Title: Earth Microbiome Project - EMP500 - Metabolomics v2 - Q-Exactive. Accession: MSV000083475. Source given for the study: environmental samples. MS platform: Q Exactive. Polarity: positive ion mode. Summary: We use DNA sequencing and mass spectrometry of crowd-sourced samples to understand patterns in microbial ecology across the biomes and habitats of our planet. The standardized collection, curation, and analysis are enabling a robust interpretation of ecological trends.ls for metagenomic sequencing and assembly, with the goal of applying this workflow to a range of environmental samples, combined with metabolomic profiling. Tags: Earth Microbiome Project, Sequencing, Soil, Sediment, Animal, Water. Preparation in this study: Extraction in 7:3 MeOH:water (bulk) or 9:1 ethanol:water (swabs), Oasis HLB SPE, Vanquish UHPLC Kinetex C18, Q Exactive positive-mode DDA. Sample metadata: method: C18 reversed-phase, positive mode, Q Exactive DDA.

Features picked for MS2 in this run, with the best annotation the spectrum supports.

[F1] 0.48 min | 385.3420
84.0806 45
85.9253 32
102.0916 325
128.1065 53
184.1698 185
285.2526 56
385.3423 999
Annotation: C22H45N2O3+; most likely C22H44N2O3 as [M+H]+. No structure assigned. Confidence 0.97.
Annotated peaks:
- 84.0806 C5H10N+
- 102.0916 C5H12NO+
- 128.1065 C7H14NO+
- 184.1698 C11H22NO+
- 285.2526 C16H33N2O2+
- 385.3423 precursor

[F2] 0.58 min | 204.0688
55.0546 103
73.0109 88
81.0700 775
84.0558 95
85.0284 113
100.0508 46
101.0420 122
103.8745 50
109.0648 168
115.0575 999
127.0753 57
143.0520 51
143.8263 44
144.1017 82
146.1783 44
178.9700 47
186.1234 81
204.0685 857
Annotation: Ion formula C8H14NO3S+; adduct and structure open. Confidence 0.98.
Annotated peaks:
- 55.0546 C4H7+
- 73.0109 C3H5S+
- 81.0700 C6H9+
- 85.0284 C4H5O2+
- 101.0420 C5H9S+
- 109.0648 C7H9O+ loss of CH5NO2S
- 115.0575 C6H11S+ loss of C2H3NO3
- 127.0753 C7H11O2+ loss of CH3NOS
- 143.0520 C7H11OS+ loss of CH3NO2
- 144.1017 C7H14NO2+ loss of COS
- 204.0685 precursor

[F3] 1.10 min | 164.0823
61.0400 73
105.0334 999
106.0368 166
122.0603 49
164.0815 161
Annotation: C8H10N3O+; most likely C8H9N3O as [M+H]+. No structure assigned. Likely class: Benzene and substituted derivatives. Confidence 0.97.
Annotated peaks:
- 105.0334 C7H5O+ loss of CH5N3
- 122.0603 C7H8NO+ loss of CH2N2
- 164.0815 precursor
Candidates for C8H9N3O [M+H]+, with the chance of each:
- N-(diaminomethylidene)benzamide, NC(N)=NC(=O)c1ccccc1, p=0.48
- none of these, p=0.52

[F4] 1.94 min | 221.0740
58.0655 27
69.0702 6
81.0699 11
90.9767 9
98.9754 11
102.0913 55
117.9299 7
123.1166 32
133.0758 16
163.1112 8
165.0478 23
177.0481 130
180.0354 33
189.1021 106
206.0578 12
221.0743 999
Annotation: Tentative composition C11H13N2OS+. Confidence 0.51.
Annotated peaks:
- 58.0655 C3H8N+
- 69.0702 C5H9+
- 81.0699 C6H9+
- 133.0758 C8H9N2+ loss of C3H4OS
- 165.0478 C8H9N2S+ loss of C3H4O
- 177.0481 C9H9N2S+ loss of C2H4O
- 180.0354 C8H8N2OS+•
- 189.1021 C11H13N2O+ loss of S
- 221.0743 precursor

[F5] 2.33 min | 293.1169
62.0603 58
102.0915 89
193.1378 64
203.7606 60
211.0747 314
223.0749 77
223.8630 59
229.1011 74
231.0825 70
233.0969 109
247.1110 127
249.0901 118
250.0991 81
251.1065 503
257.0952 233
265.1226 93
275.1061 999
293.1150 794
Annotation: Unknown.

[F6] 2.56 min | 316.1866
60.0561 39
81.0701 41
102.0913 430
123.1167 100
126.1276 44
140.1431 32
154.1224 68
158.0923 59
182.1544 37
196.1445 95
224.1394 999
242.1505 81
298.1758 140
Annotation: C14H26N3O5+; most likely C14H25N3O5 as [M+H]+. No structure assigned. Confidence 0.94.
Annotated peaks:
- 81.0701 C6H9+
- 102.0913 C5H12NO+
- 123.1167 C9H15+
- 126.1276 C8H16N+
- 154.1224 C9H16NO+
- 158.0923 C6H12N3O2+
- 196.1445 C10H18N3O+
- 224.1394 C11H18N3O2+ loss of C3H8O3
- 242.1505 C11H20N3O3+ loss of C3H6O2
- 298.1758 C14H24N3O4+ loss of H2O

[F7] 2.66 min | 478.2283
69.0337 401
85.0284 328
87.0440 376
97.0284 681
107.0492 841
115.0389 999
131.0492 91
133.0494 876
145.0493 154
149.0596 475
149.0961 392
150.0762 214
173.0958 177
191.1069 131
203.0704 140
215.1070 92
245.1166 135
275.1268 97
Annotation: Ion formula C21H36NO11+; adduct and structure open. Confidence 1.00.
Annotated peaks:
- 69.0337 C4H5O+
- 85.0284 C4H5O2+
- 87.0440 C4H7O2+
- 97.0284 C5H5O2+
- 107.0492 C7H7O+
- 115.0389 C5H7O3+
- 131.0492 C9H7O+
- 133.0494 C5H9O4+
- 145.0493 C6H9O4+
- 149.0596 C9H9O2+
- 149.0961 C10H13O+
- 150.0762 C5H12NO4+
- 173.0958 C12H13O+
- 191.1069 C12H15O2+
- 203.0704 C12H11O3+
- 215.1070 C14H15O2+
- 245.1166 C15H17O3+

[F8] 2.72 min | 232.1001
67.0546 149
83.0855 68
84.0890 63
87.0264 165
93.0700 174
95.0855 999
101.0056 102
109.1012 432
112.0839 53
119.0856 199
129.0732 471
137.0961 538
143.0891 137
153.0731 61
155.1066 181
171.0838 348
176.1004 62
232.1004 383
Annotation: Ion formula C10H18NO3S+; adduct and structure open. Confidence 0.99.
Annotated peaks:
- 67.0546 C5H7+
- 83.0855 C6H11+
- 87.0264 C4H7S+
- 93.0700 C7H9+
- 95.0855 C7H11+
- 101.0056 C4H5OS+
- 109.1012 C8H13+
- 119.0856 C9H11+
- 129.0732 C7H13S+
- 137.0961 C9H13O+ loss of CH5NO2S
- 143.0891 C8H15S+ loss of C2H3NO3
- 153.0731 C9H13S+ loss of CH5NO3
- 155.1066 C9H15O2+ loss of CH3NOS
- 171.0838 C9H15OS+ loss of CH3NO2
- 232.1004 precursor

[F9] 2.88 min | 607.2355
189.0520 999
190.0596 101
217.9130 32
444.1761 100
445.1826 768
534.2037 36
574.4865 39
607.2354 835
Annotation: C28H40NaO13+; most likely C28H40O13 as [M+Na]+. No structure assigned. Likely class: Lignan glycosides. Confidence 0.97.
Annotated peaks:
- 189.0520 C9H10NaO3+
- 190.0596 C9H11NaO3+•
- 445.1826 C22H30NaO8+
- 607.2354 precursor
Candidates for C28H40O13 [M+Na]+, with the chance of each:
- COc1cc(CC(CO)C(CO)Cc2cc(OC)c(OC3OC(CO)C(O)C(O)C3O)c(OC)c2)cc(OC)c1O, p=0.45
- COCC(Cc1cc(OC)c(O)c(OC)c1)C(COC1OC(CO)C(O)C(O)C1O)Cc1cc(O)c(O)c(OC)c1, p=0.04
- COc1cc(CC(CO)C(COC2OC(CO)C(O)C(O)C2O)Cc2cc(OC)c(O)c(OC)c2)cc(OC)c1O, p=0.03
- none of these, p=0.48

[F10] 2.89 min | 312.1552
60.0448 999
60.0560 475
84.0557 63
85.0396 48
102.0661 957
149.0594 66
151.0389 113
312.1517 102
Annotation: C14H22N3O5+; most likely C14H21N3O5 as [M+H]+. No structure assigned. Confidence 0.73.
Annotated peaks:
- 60.0448 C2H6NO+
- 84.0557 C3H6N3+
- 85.0396 C3H5N2O+
- 102.0661 C3H8N3O+
- 149.0594 C9H9O2+
- 151.0389 C8H7O3+
- 312.1517 precursor

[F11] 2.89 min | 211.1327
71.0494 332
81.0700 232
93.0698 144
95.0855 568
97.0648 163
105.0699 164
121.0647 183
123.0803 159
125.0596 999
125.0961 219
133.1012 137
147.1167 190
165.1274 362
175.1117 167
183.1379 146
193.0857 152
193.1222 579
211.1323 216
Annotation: Level 3: related to the [M+H-H2O]+ ion of 5-(6-Methyl-6-hydroxyheptyl)furan-2(5H)-one, CC(C)(O)CCCCCC1C=CC(=O)O1, with +O (+15.9949 Da). (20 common, 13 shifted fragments) Ion formula C12H19O3+. Treat the relationship as a lead only.
Annotated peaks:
- 71.0494 C4H7O+
- 81.0700 C6H9+
- 93.0698 C7H9+
- 95.0855 C7H11+
- 97.0648 C6H9O+
- 105.0699 C8H9+
- 121.0647 C8H9O+ loss of C4H10O2
- 123.0803 C8H11O+ loss of C4H8O2
- 125.0596 C7H9O2+ loss of C5H10O
- 125.0961 C8H13O+ loss of C4H6O2
- 133.1012 C10H13+ loss of C2H6O3
- 147.1167 C11H15+ loss of CH2O2 + H2O
- 165.1274 C11H17O+ loss of CH2O2
- 175.1117 C12H15O+ loss of 2 H2O
- 193.1222 C12H17O2+ loss of H2O
- 211.1323 precursor

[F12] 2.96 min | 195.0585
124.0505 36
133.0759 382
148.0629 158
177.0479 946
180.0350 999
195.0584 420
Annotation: C9H11N2OS+; most likely C9H10N2OS as [M+H]+. No structure assigned. Confidence 0.93.
Annotated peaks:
- 133.0759 C8H9N2+ loss of CH2OS
- 148.0629 C8H8N2O+•
- 177.0479 C9H9N2S+ loss of H2O
- 180.0350 C8H8N2OS+•
- 195.0584 precursor

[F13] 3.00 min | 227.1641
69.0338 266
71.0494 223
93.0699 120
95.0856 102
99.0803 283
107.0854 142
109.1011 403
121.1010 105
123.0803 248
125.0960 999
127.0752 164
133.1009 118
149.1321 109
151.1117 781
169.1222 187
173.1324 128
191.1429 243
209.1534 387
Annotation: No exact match. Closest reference: 10-Hydroxydecanoic acid, O=C(O)CCCCCCCCCO ([M+H-H2O]+ 171.1380), shifted by +56.0262 (+C3H4O). (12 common, 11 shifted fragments) That gives C13H23O3+. Treat the relationship as a lead only.
Annotated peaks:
- 69.0338 C4H5O+
- 71.0494 C4H7O+
- 93.0699 C7H9+
- 95.0856 C7H11+
- 99.0803 C6H11O+
- 107.0854 C8H11+
- 109.1011 C8H13+
- 123.0803 C8H11O+
- 125.0960 C8H13O+
- 127.0752 C7H11O2+
- 151.1117 C10H15O+ loss of C3H8O2
- 169.1222 C10H17O2+ loss of C3H6O
- 191.1429 C13H19O+ loss of 2 H2O
- 209.1534 C13H21O2+ loss of H2O

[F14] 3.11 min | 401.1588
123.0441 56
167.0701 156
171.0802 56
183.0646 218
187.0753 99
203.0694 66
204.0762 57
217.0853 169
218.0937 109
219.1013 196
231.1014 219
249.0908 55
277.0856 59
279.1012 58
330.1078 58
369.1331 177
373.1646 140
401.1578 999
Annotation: Ion formula C22H25O7+; adduct and structure open. Confidence 1.00.
Annotated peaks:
- 123.0441 C7H7O2+
- 167.0701 C9H11O3+
- 171.0802 C12H11O+
- 183.0646 C9H11O4+
- 187.0753 C12H11O2+
- 203.0694 C12H11O3+
- 217.0853 C13H13O3+
- 218.0937 C13H14O3+•
- 219.1013 C13H15O3+
- 231.1014 C14H15O3+
- 249.0908 C17H13O2+
- 279.1012 C18H15O3+
- 369.1331 C21H21O6+ loss of CH4O
- 373.1646 C21H25O6+ loss of CO
- 401.1578 precursor
Candidates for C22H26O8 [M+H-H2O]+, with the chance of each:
- COc1cc2c(c(OC)c1O)C1c3c(cc(OC)c(O)c3OC)OCC(C2)C1CO, p=0.07
- syringaresinol, COc1cc(C2OCC3C(c4cc(OC)c(O)c(OC)c4)OCC23)cc(OC)c1O, p=0.05
- none of these, p=0.88

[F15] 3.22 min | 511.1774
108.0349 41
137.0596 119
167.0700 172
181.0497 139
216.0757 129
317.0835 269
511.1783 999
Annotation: C22H32NaO12+; most likely C22H32O12 as [M+Na]+. No structure assigned. Confidence 0.91.
Annotated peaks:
- 137.0596 C8H9O2+
- 167.0700 C9H11O3+
- 181.0497 C9H9O4+
- 216.0757 C11H13NaO3+•
- 317.0835 C11H18NaO9+
- 511.1783 precursor
Candidates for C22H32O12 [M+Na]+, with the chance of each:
- C=CCc1cc(OC)c(OC2OC(COC3OCC(O)(CO)C3O)C(O)C(O)C2O)c(OC)c1 (in silico), p=0.06
- CC=Cc1cc(OC)c(OC2OC(COC3OCC(O)C(O)C3O)C(O)C(O)C2O)c(OC)c1, p=0.04
- none of these, p=0.90

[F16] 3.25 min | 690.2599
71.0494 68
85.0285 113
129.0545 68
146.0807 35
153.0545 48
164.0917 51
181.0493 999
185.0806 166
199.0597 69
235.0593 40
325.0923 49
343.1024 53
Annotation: C30H44NO17+; most likely C30H40O17 as [M+NH4]+. No structure assigned. Likely class: Tannins. Confidence 0.99.
Annotated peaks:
- 71.0494 C4H7O+
- 85.0285 C4H5O2+
- 129.0545 C6H9O3+
- 153.0545 C8H9O3+
- 164.0917 C6H14NO4+
- 181.0493 C9H9O4+
- 185.0806 C9H13O4+
- 199.0597 C9H11O5+
- 235.0593 C12H11O5+
- 325.0923 C15H17O8+
- 343.1024 C15H19O9+
Candidates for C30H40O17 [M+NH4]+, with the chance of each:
- COc1cc(OC)c(OC2OC(COC(=O)c3cc(OC)c(OC4OC(C)C(O)C(O)C4O)c(OC)c3)C(O)C(O)C2O)c(OC)c1 (in silico), p=0.07
- COc1cc(OC2OC(COC(=O)c3cc(OC)c(OC4OC(C)C(O)C(O)C4O)c(OC)c3)C(O)C(O)C2O)cc(OC)c1OC (in silico), p=0.06
- none of these, p=0.87

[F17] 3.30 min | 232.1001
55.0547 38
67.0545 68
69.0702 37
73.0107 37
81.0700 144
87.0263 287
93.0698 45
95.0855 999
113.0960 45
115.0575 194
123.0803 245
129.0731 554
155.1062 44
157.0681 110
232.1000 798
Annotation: Ion formula C10H18NO3S+; adduct and structure open. Confidence 0.95.
Annotated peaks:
- 67.0545 C5H7+
- 81.0700 C6H9+
- 87.0263 C4H7S+
- 93.0698 C7H9+
- 95.0855 C7H11+
- 113.0960 C7H13O+
- 115.0575 C6H11S+
- 123.0803 C8H11O+
- 129.0731 C7H13S+
- 155.1062 C9H15O2+ loss of CH3NOS
- 157.0681 C8H13OS+ loss of C2H5NO2
- 232.1000 precursor

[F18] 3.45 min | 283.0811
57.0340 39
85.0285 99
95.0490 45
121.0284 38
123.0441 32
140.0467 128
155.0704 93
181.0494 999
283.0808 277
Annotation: C13H15O7+; most likely C13H14O7 as [M+H]+. No structure assigned. Likely class: Benzene and substituted derivatives. Confidence 0.80.
Annotated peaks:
- 85.0285 C4H5O2+
- 95.0490 C6H7O+
- 140.0467 C7H8O3+•
- 155.0704 C8H11O3+
- 181.0494 C9H9O4+
- 283.0808 precursor
Candidates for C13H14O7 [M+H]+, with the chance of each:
- COc1cc(C(=O)OC2COC(=O)C2)cc(OC)c1O (in silico), p=0.19
- none of these, p=0.81

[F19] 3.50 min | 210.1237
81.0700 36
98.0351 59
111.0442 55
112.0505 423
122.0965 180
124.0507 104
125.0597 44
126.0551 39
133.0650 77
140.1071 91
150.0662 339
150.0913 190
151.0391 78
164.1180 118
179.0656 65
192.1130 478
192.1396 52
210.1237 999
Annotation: C10H16N3O2+; most likely C10H15N3O2 as [M+H]+. No structure assigned. Confidence 0.84.
Annotated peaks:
- 81.0700 C6H9+
- 98.0351 C3H4N3O+
- 111.0442 C6H7O2+ loss of C4H9N3
- 112.0505 C4H6N3O+ loss of C6H10O
- 122.0965 C8H12N+ loss of C2H4N2O2
- 124.0507 C5H6N3O+ loss of C5H10O
- 125.0597 C7H9O2+ loss of C3H7N3
- 126.0551 C6H8NO2+ loss of C4H8N2
- 133.0650 C9H9O+ loss of CH7N3O
- 140.1071 C8H14NO+ loss of C2H2N2O
- 150.0662 C7H8N3O+ loss of C3H8O
- 150.0913 C9H12NO+ loss of CH4N2O
- 164.1180 C9H14N3+ loss of CH2O2
- 192.1130 C10H14N3O+ loss of H2O
- 210.1237 precursor

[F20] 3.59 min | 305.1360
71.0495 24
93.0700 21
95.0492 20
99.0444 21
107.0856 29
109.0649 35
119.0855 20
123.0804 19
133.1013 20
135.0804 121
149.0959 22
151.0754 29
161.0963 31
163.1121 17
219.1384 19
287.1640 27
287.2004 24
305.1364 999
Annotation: C15H22NaO5+; most likely C15H22O5 as [M+Na]+. No structure assigned. Confidence 0.94.
Annotated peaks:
- 71.0495 C4H7O+
- 93.0700 C7H9+
- 95.0492 C6H7O+
- 99.0444 C5H7O2+
- 107.0856 C8H11+
- 109.0649 C7H9O+
- 119.0855 C9H11+
- 123.0804 C8H11O+
- 133.1013 C10H13+
- 135.0804 C9H11O+
- 149.0959 C10H13O+
- 151.0754 C9H11O2+
- 161.0963 C11H13O+
- 163.1121 C11H15O+
- 219.1384 C14H19O2+ loss of CH3NaO3
- 305.1364 precursor
Candidates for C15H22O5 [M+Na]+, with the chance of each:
- artemisinin, CC1CCC2C(C)C(=O)OC3OC4(C)CCC1C32OO4, p=0.08
- Scirpentriol, CC1=CC2OC3C(O)C(O)C(C)(C2(CO)CC1)C31CO1, p=0.03
- CC(C=CC1(O)C2(C)COC1(C)CC(O)C2)=CC(=O)O, p=0.03
- none of these, p=0.86

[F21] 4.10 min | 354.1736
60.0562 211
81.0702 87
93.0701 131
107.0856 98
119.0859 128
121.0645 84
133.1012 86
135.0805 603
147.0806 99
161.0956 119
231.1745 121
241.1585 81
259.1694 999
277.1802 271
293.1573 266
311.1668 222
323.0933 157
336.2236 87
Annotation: Ion formula C18H28NO4S+; adduct and structure open. Confidence 0.96.
Annotated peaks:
- 81.0702 C6H9+
- 93.0701 C7H9+
- 107.0856 C8H11+
- 119.0859 C9H11+
- 121.0645 C8H9O+
- 133.1012 C10H13+
- 135.0805 C9H11O+
- 147.0806 C10H11O+
- 161.0956 C11H13O+
- 231.1745 C16H23O+
- 241.1585 C17H21O+
- 259.1694 C17H23O2+ loss of CH5NO2S
- 277.1802 C17H25O3+ loss of CH3NOS
- 293.1573 C17H25O2S+ loss of CH3NO2
- 311.1668 C17H27O3S+ loss of HNCO

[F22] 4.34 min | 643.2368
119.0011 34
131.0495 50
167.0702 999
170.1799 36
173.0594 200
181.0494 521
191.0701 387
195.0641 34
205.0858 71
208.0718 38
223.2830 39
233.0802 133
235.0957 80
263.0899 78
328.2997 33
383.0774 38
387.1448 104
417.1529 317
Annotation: C33H39O13+; most likely C33H38O13 as [M+H]+. No structure assigned. Confidence 0.91.
Annotated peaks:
- 131.0495 C9H7O+
- 167.0702 C9H11O3+
- 173.0594 C11H9O2+
- 181.0494 C9H9O4+
- 191.0701 C11H11O3+
- 205.0858 C12H13O3+
- 233.0802 C13H13O4+
- 235.0957 C13H15O4+
- 387.1448 C21H23O7+
- 417.1529 C22H25O8+

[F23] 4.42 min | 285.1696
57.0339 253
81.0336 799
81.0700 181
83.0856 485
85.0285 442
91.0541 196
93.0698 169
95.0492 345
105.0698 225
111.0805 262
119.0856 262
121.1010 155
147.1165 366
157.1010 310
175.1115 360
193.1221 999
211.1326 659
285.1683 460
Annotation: Ion formula C15H25O5+; adduct and structure open. Likely class: Fatty Acyls. Confidence 1.00.
Annotated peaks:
- 57.0339 C3H5O+
- 81.0336 C5H5O+
- 81.0700 C6H9+
- 83.0856 C6H11+
- 85.0285 C4H5O2+
- 91.0541 C7H7+
- 93.0698 C7H9+
- 95.0492 C6H7O+
- 105.0698 C8H9+
- 111.0805 C7H11O+
- 119.0856 C9H11+
- 121.1010 C9H13+
- 147.1165 C11H15+
- 157.1010 C12H13+
- 175.1115 C12H15O+
- 193.1221 C12H17O2+ loss of C3H8O3
- 211.1326 C12H19O3+ loss of C3H6O2
- 285.1683 precursor

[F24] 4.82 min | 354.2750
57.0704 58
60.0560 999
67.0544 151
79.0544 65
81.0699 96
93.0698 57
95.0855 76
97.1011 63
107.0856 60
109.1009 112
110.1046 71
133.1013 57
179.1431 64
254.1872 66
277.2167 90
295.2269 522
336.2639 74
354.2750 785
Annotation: C19H36N3O3+; most likely C19H35N3O3 as [M+H]+. No structure assigned. Confidence 0.81.
Annotated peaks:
- 57.0704 C4H9+
- 67.0544 C5H7+
- 79.0544 C6H7+
- 81.0699 C6H9+
- 93.0698 C7H9+
- 95.0855 C7H11+
- 97.1011 C7H13+
- 107.0856 C8H11+
- 109.1009 C8H13+
- 133.1013 C10H13+
- 179.1431 C12H19O+
- 277.2167 C18H29O2+ loss of CH7N3O
- 295.2269 C18H31O3+ loss of CH5N3
- 336.2639 C19H34N3O2+ loss of H2O
- 354.2750 precursor

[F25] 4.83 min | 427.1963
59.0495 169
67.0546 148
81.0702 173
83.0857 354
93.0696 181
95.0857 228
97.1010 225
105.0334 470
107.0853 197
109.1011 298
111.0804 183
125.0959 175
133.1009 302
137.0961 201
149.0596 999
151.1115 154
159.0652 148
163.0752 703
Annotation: Tentative composition C21H31O9+. Another ion of the same compound would help confirm this. Confidence 0.75.
Annotated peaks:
- 59.0495 C3H7O+
- 67.0546 C5H7+
- 81.0702 C6H9+
- 83.0857 C6H11+
- 93.0696 C7H9+
- 95.0857 C7H11+
- 97.1010 C7H13+
- 105.0334 C7H5O+
- 107.0853 C8H11+
- 109.1011 C8H13+
- 111.0804 C7H11O+
- 125.0959 C8H13O+
- 133.1009 C10H13+
- 137.0961 C9H13O+
- 149.0596 C9H9O2+
- 151.1115 C10H15O+
- 159.0652 C7H11O4+
- 163.0752 C10H11O2+

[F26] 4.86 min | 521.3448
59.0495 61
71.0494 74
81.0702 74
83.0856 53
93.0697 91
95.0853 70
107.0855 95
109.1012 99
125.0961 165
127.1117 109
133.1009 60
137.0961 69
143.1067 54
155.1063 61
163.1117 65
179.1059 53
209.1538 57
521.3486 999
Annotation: Ion formula C30H49O7+; adduct and structure open. Another ion of the same compound would help confirm this. Confidence 0.92.
Annotated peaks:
- 59.0495 C3H7O+
- 71.0494 C4H7O+
- 81.0702 C6H9+
- 83.0856 C6H11+
- 93.0697 C7H9+
- 95.0853 C7H11+
- 107.0855 C8H11+
- 109.1012 C8H13+
- 125.0961 C8H13O+
- 127.1117 C8H15O+
- 133.1009 C10H13+
- 137.0961 C9H13O+
- 143.1067 C8H15O2+
- 155.1063 C9H15O2+
- 163.1117 C11H15O+
- 179.1059 C11H15O2+
- 209.1538 C13H21O2+
- 521.3486 precursor

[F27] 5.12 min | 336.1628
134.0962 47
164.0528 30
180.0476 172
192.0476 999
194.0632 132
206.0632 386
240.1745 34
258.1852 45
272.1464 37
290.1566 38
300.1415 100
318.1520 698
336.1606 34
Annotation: Ion formula C18H26NO3S+; adduct and structure open. Confidence 1.00.
Annotated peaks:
- 134.0962 C9H12N+
- 180.0476 C9H10NOS+
- 192.0476 C10H10NOS+
- 194.0632 C10H12NOS+
- 206.0632 C11H12NOS+
- 258.1852 C17H24NO+ loss of CH2O2S
- 300.1415 C18H22NOS+ loss of 2 H2O
- 318.1520 C18H24NO2S+ loss of H2O
- 336.1606 precursor

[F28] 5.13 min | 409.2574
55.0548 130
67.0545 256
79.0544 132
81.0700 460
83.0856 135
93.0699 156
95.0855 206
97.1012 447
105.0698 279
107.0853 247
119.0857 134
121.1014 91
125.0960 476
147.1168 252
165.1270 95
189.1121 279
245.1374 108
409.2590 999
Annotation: Level 4: C23H37O6+.
Annotated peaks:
- 55.0548 C4H7+
- 67.0545 C5H7+
- 79.0544 C6H7+
- 81.0700 C6H9+
- 83.0856 C6H11+
- 93.0699 C7H9+
- 95.0855 C7H11+
- 97.1012 C7H13+
- 105.0698 C8H9+
- 107.0853 C8H11+
- 119.0857 C9H11+
- 121.1014 C9H13+
- 125.0960 C8H13O+
- 147.1168 C11H15+
- 165.1270 C11H17O+
- 189.1121 C9H17O4+
- 245.1374 C12H21O5+
- 409.2590 precursor

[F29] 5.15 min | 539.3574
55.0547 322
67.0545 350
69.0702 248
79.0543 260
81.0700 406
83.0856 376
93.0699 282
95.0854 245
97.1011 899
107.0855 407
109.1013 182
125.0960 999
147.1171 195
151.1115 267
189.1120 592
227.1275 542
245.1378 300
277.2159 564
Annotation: Tentative composition C30H51O8+. Confidence 0.88.
Annotated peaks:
- 55.0547 C4H7+
- 67.0545 C5H7+
- 69.0702 C5H9+
- 79.0543 C6H7+
- 81.0700 C6H9+
- 83.0856 C6H11+
- 93.0699 C7H9+
- 95.0854 C7H11+
- 97.1011 C7H13+
- 107.0855 C8H11+
- 109.1013 C8H13+
- 125.0960 C8H13O+
- 147.1171 C11H15+
- 151.1115 C10H15O+
- 189.1120 C9H17O4+
- 227.1275 C12H19O4+
- 245.1378 C12H21O5+
- 277.2159 C18H29O2+
